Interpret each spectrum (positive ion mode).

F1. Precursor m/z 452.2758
1) 113.9395	7
2) 114.0914	12 "C6H12NO+"
3) 121.1009	6 "C9H13+"
4) 141.1136	6
5) 149.0232	38 "C8H5O3+"
6) 163.1330	11 "C8H19O3+"
7) 177.0545	15 "C10H9O3+"
8) 209.0542	7
9) 279.1591	29
10) 287.0915	10
11) 287.1299	10
12) 311.2562	55
13) 328.2657	63
14) 329.2655	10
15) 332.0611	8
16) 344.6677	10
17) 346.2762	99
18) 347.2788	14
19) 364.8754	11
20) 376.2597	44 "C19H39NO4P+ (C2H4O3 lost)"
21) 393.2853	100
22) 394.2886	35
23) 440.2805	11
Call: Level 3: LPE 16:1 | C21H42NO7P | [M+H]+. RT = 546 s

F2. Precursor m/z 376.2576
1) 57.0704	1
2) 75.0265	1
3) 209.1280	3 "C11H17N2O2+"
4) 275.1750	1 "C16H23N2O2+"
5) 292.2018	4 "C16H26N3O2+ (C5H8O lost)"
6) 293.1849	8 "C16H25N2O3+ (C5H9N lost)"
7) 302.1851	13 "C17H24N3O2+ (C4H10O lost)"
8) 303.1878	2
9) 358.2473	3 "C21H32N3O2+ (H2O lost)"
10) 376.2579	100 "C21H34N3O3+ precursor"
Call: The ion is C21H34N3O3+. Class: Benzene and substituted derivatives. Estimated probability 0.93. RT = 549 s

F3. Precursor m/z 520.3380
1) 60.0814	3
2) 86.0967	12 "C5H12N+"
3) 104.1070	46 "C5H14NO+"
4) 184.0727	100 "C5H15NO4P+"
5) 185.0763	3
Call: Fragments are those of a lysophosphatidylcholine. Mass fits LPC 18:2, C26H50NO7P, as [M+H]+. Double-bond position and branching are not determined. RT = 550 s

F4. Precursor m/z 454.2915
1) 57.0705	8 "C4H9+"
2) 67.0547	4
3) 69.0703	3
4) 71.0861	5 "C5H11+"
5) 81.0702	8 "C6H9+"
6) 83.0860	6 "C6H11+"
7) 85.1017	4
8) 95.0857	14 "C7H11+"
9) 97.1015	6 "C7H13+"
10) 109.1012	7 "C8H13+"
11) 123.1170	4
12) 257.2465	8 "C16H33O2+"
13) 313.2723	100 "C19H37O3+"
14) 314.2759	13
15) 339.2878	5
Call: Lipid: LPE 16:0 (C21H44NO7P, [M+H]+). RT = 550 s

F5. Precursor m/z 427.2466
1) 95.0858	19 "C7H11+"
2) 107.0854	5 "C8H11+"
3) 113.9346	5
4) 114.0911	5
5) 119.0854	16 "C9H11+"
6) 121.1016	6 "C9H13+"
7) 145.1008	7 "C11H13+"
8) 151.0385	69 "C8H7O3+"
9) 155.0098	46
10) 159.1169	9 "C12H15+"
11) 161.1322	5 "C12H17+"
12) 169.0492	8 "C8H9O4+"
13) 175.1472	7 "C13H19+"
14) 183.1166	14 "C14H15+"
15) 185.1320	22 "C14H17+"
16) 187.1485	5 "C14H19+"
17) 195.0647	6 "C10H11O4+"
18) 199.1475	8 "C15H19+"
19) 215.1789	36 "C16H23+"
20) 225.1627	38 "C17H21+"
21) 226.1689	8
22) 243.1735	100 "C17H23O+"
23) 244.1774	14
24) 313.2720	31
25) 349.2143	7
26) 367.2268	15 "C24H31O3+ (C2H4O2 lost)"
27) 377.2094	6 "C25H29O3+ (CH6O2 lost)"
28) 395.2224	7 "C25H31O4+ (CH4O lost)"
Call: The ion is C26H35O5+. Estimated probability 0.99. RT = 551 s

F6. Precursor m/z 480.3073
1) 67.0548	6 "C5H7+"
2) 69.0704	10 "C5H9+"
3) 81.0703	11 "C6H9+"
4) 83.0859	9 "C6H11+"
5) 93.0701	3
6) 95.0857	13 "C7H11+"
7) 97.1014	7 "C7H13+"
8) 107.0856	3
9) 109.1012	8 "C8H13+"
10) 121.1011	9 "C9H13+"
11) 135.1165	9 "C10H15+"
12) 149.1321	5 "C11H17+"
13) 247.2412	4
14) 265.2518	5 "C18H33O+"
15) 339.2875	100
16) 340.2911	16
Call: LPE 18:1, C23H46NO7P, [M+H]+; lysophosphatidylethanolamine by its class-specific fragments. Double-bond position and branching are not determined. RT = 558 s

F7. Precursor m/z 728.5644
1) 56.0501	6 "C3H6N+"
2) 79.0547	3
3) 96.0811	8 "C6H10N+"
4) 135.1166	3
5) 259.2425	11 "C19H31+"
6) 272.2567	11
7) 276.2679	100 "C19H34N+"
8) 277.2704	10
9) 294.2783	7 "C19H36NO+"
Call: Lipid HexCer 35:2;O3 (C41H77NO9, [M+H]+); chains and positions are not fixed. Estimated probability 0.92. RT = 567 s

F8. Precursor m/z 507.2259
1) 105.0336	47 "C7H5O+ benzoyl"
2) 117.0697	19 "C9H9+"
3) 122.0602	6 "C7H8NO+ from *NC(=O)c1ccccc1"
4) 134.0963	6 "C9H12N+"
5) 224.1067	15 "C15H14NO+ from *C(Cc1ccccc1)NC(=O)c1ccccc1"
6) 238.1219	100 "C16H16NO+ from *CC(Cc1ccccc1)NC(=O)c1ccccc1"
7) 239.1257	10
8) 256.1318	11 "C16H18NO2+"
Call: [M+H]+ of Asperphenamate (C32H30N2O4); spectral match. O=C(NC(COC(=O)C(Cc1ccccc1)NC(=O)c1ccccc1)Cc1ccccc1)c1ccccc1 A positional isomer or stereoisomer could give the same spectrum. Class: Organic acids and derivatives / Carboxylic acids and derivatives. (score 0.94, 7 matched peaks). RT = 568 s

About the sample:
Organisms in the study include: Bacteria, Fungi
Acquired on: Q Exactive Plus
Material: building material coupon swab
Setting: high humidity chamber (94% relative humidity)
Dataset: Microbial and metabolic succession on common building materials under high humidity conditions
Keywords: metabolomics, built environment
Repository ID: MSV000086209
